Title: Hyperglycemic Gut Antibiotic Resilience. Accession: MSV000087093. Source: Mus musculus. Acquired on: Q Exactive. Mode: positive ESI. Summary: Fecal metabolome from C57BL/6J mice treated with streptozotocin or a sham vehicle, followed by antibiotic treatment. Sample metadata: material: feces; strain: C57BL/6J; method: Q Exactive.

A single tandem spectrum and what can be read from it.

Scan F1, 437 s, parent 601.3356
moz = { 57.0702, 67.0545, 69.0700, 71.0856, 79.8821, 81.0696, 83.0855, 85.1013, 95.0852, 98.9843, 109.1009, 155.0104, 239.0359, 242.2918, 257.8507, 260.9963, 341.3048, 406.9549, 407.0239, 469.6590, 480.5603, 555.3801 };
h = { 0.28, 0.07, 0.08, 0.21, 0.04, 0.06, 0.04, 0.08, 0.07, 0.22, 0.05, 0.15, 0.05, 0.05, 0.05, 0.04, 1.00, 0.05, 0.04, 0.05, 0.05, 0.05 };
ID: Lipid LPI 18:0 (C27H53O12P, [M+H]+); chains and positions are not fixed.
Peaks:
341.3048: C21H41O3+
155.0104: C3H8O5P+
109.1009: C8H13+
98.9843: H4O4P+
95.0852: C7H11+
85.1013: C6H13+
83.0855: C6H11+
81.0696: C6H9+
71.0856: C5H11+
69.0700: C5H9+
67.0545: C5H7+
57.0702: C4H9+
